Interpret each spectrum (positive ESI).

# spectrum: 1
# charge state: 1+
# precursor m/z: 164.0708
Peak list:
#1 136.076 <9999> <C8H10NO+ loss of CO>
#2 164.071 <3008> <C9H10NO2+ precursor>
#3 137.080 <736>
#4 120.081 <618> <C8H10N+ loss of CO2>
#5 100.025 <468>
#6 137.096 <407>
#7 91.054 <399>
#8 89.060 <294>
#9 93.070 <270>
#10 107.086 <252>
#11 119.086 <251>
#12 57.070 <196>
#13 140.071 <195>
#14 105.070 <194>
#15 55.055 <190>
#16 91.892 <186>
#17 95.049 <183>
#18 147.117 <179>
#19 108.081 <161>
#20 95.086 <152>
#21 109.101 <133>
#22 140.030 <124>
Interpretation: Composition C9H10NO2+; not identified further. (p = 0.95). RT 3.1 min.

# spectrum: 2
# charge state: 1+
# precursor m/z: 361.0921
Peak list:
#1 361.092 <9999> <C18H17O8+ precursor>
#2 204.064 <5942>
#3 331.045 <4072> <C16H11O8+ loss of C2H6>
#4 346.068 <2076> <C17H14O8+•>
#5 133.065 <1155> <C9H9O+>
#6 291.196 <762>
#7 332.048 <734>
#8 328.058 <704> <C17H12O7+•>
#9 205.067 <621>
#10 300.063 <621> <C16H12O6+•>
#11 148.073 <590>
#12 81.070 <558> <C6H9+>
#13 95.086 <482> <C7H11+>
#14 313.034 <480> <C16H9O7+ loss of C2H8O>
#15 107.086 <478> <C8H11+>
#16 137.097 <466>
#17 309.207 <418>
#18 347.072 <403>
#19 123.081 <393> <C8H11O+>
#20 109.065 <357> <C7H9O+>
#21 109.101 <349>
#22 289.180 <339>
Interpretation: Ion C18H17O8+, likely [M+H]+ of C18H16O8; structure open. (p = 0.98). RT 3.2 min.
Ranked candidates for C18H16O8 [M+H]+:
- 13% Sideritoflavone, COc1c(OC)c(O)c2c(=O)cc(-c3ccc(O)c(O)c3)oc2c1OC
- 87% something else

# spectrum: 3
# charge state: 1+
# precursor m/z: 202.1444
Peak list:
#1 86.097 <9999> <C5H12N+>
#2 132.102 <5678> <C6H14NO2+ loss of C4H6O>
#3 71.049 <1299> <C4H7O+>
#4 87.100 <530>
#5 156.139 <500> <C9H18NO+ loss of CH2O2>
#6 72.081 <448> <C4H10N+>
#7 133.106 <395>
#8 118.086 <272>
Interpretation: Ion C10H20NO3+, likely [M+H]+ of C10H19NO3; structure open. Likely class: Carboxylic acids and derivatives. (p = 1.00). RT 3.2 min.

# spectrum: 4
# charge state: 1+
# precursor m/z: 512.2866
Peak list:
#1 399.217 <9999> <C24H31O5+>
#2 89.060 <2925> <C4H9O2+>
#3 417.227 <2885> <C24H33O6+ loss of C2H9NO3>
#4 400.220 <2783>
#5 441.227 <2541> <C26H33O6+ loss of H9NO3>
#6 459.238 <2246> <C26H35O7+ loss of 2 H2O + NH3>
#7 301.180 <2112> <C19H25O3+>
#8 99.044 <1797> <C5H7O2+>
#9 283.169 <1620>
#10 133.086 <1503> <C6H13O3+>
#11 381.206 <1437> <C24H29O4+>
#12 353.212 <1279> <C23H29O3+>
#13 371.222 <1224> <C23H31O4+>
#14 477.249 <1030> <C26H37O8+ loss of H2O + NH3>
#15 423.217 <982> <C26H31O5+ loss of H11NO4>
#16 171.117 <914> <C13H15+>
#17 335.201 <888> <C23H27O2+>
#18 180.102 <835> <C10H14NO2+>
#19 363.196 <833> <C24H27O3+>
#20 157.101 <825> <C12H13+>
#21 223.148 <812> <C17H19+>
#22 293.190 <741>
Interpretation: Ion C26H42NO9+, likely [M+NH4]+ of C26H38O9; structure open. (p = 0.96). RT 3.2 min.

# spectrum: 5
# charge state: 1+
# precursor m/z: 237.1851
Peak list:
#1 95.086 <9999> <C7H11+>
#2 109.101 <5419> <C8H13+>
#3 237.185 <4123> <C15H25O2+ precursor>
#4 81.070 <3166> <C6H9+>
#5 121.101 <2890> <C9H13+>
#6 123.117 <2068> <C9H15+>
#7 107.086 <1210> <C8H11+>
#8 177.164 <1201> <C13H21+ loss of C2H4O2>
#9 97.101 <1174> <C7H13+>
#10 137.133 <1043> <C10H17+>
#11 139.112 <959> <C9H15O+ loss of C6H10O>
#12 96.089 <793>
#13 83.086 <776> <C6H11+>
#14 69.070 <725> <C5H9+>
#15 111.117 <692> <C8H15+>
#16 67.055 <679> <C5H7+>
#17 135.117 <674> <C10H15+>
#18 163.112 <661> <C11H15O+ loss of C4H10O>
#19 157.122 <651> <C9H17O2+ loss of C6H8>
#20 219.174 <613> <C15H23O+ loss of H2O>
#21 181.123 <477> <C11H17O2+ loss of C4H8>
#22 123.081 <407> <C8H11O+>
Interpretation: Ion C15H25O2+, likely [M+H]+ of C15H24O2; structure open. (p = 0.87). RT 3.2 min.

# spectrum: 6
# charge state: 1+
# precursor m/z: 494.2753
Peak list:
#1 99.044 <9999> <C5H7O2+>
#2 477.249 <6357> <C26H37O8+ loss of NH3>
#3 459.238 <4240> <C26H35O7+ loss of H2O + NH3>
#4 396.327 <3850>
#5 150.092 <3464> <C9H12NO+>
#6 71.049 <2800> <C4H7O+>
#7 475.361 <2357>
#8 171.117 <2093> <C13H15+>
#9 361.201 <2053> <C21H29O5+>
#10 443.244 <1836>
#11 478.252 <1803>
#12 247.133 <1794> <C15H19O3+>
#13 180.102 <1736> <C10H14NO2+>
#14 206.082 <1592> <C11H12NO3+>
#15 199.149 <1529> <C15H19+>
#16 417.227 <1442> <C24H33O6+ loss of C2H7NO2>
#17 399.217 <1366> <C24H31O5+ loss of C2H9NO3>
#18 157.101 <1349> <C12H13+>
#19 197.133 <1255> <C15H17+>
#20 139.076 <1235> <C8H11O2+>
#21 121.065 <1207> <C8H9O+>
#22 213.164 <1195> <C16H21+>
Interpretation: Composition C26H40NO8+; not identified further. (p = 0.99). RT 3.2 min.

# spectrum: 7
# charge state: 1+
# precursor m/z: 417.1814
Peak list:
#1 107.049 <9999> <C7H7O+>
#2 294.113 <8583> <C18H16NO3+>
#3 188.071 <7216> <C11H10NO2+>
#4 130.066 <4958> <C9H8N+>
#5 295.116 <1599>
#6 311.139 <1252> <C18H19N2O3+>
#7 400.155 <939> <C25H22NO4+ loss of NH3>
#8 234.091 <775> <C16H12NO+>
#9 189.074 <732>
#10 108.053 <713>
#11 146.060 <701> <C9H8NO+>
#12 180.102 <641> <C10H14NO2+>
#13 205.098 <432> <C11H13N2O2+>
#14 131.069 <379>
#15 401.158 <357>
#16 200.071 <328>
#17 312.143 <263>
#18 236.107 <248>
#19 248.107 <228>
#20 144.081 <222>
#21 258.113 <172>
#22 218.081 <132>
Interpretation: Ion C25H25N2O4+, likely [M+H]+ of C25H24N2O4; structure open. (p = 0.99). RT 3.3 min.

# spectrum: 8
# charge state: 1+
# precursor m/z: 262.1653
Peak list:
#1 227.128 <9999> <C12H19O4+ loss of H2O + NH3>
#2 191.107 <6752> <C12H15O2+ loss of H9NO3>
#3 181.123 <4545> <C11H17O2+ loss of CH7NO3>
#4 209.118 <3967> <C12H17O3+ loss of 2 H2O + NH3>
#5 163.112 <3669> <C11H15O+ loss of CH9NO4>
#6 111.044 <2776> <C6H7O2+>
#7 228.131 <1496>
#8 153.128 <1088> <C10H17O+>
#9 192.110 <1069>
#10 109.101 <1005> <C8H13+>
#11 173.097 <810> <C12H13O+ loss of H11NO4>
#12 145.102 <665> <C11H13+>
#13 135.117 <632> <C10H15+>
#14 67.055 <621> <C5H7+>
#15 210.121 <542>
#16 182.126 <536>
#17 147.117 <511> <C11H15+>
#18 111.081 <502> <C7H11O+>
#19 216.102 <499>
#20 121.101 <429> <C9H13+>
#21 164.115 <371>
#22 149.096 <308>
Interpretation: Ion C12H24NO5+, likely [M+NH4]+ of C12H20O5; structure open. (p = 0.99). RT 3.3 min.
Ranked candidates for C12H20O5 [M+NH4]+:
- 30% 4-Oxododecanedioic acid, O=C(O)CCCCCCCC(=O)CCC(=O)O
- 4% 6-Oxododecanedioic acid, O=C(O)CCCCCC(=O)CCCCC(=O)O
- 66% something else

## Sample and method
Organism or sample type: Homo sapiens
Acquired on: Q Exactive
Study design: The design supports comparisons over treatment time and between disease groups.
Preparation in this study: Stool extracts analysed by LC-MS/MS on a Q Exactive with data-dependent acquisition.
Clinical group: inflammatory bowel disease
Time: week 2
Material: feces
Title: Untargeted Metabolomics Samples UCSD
Repository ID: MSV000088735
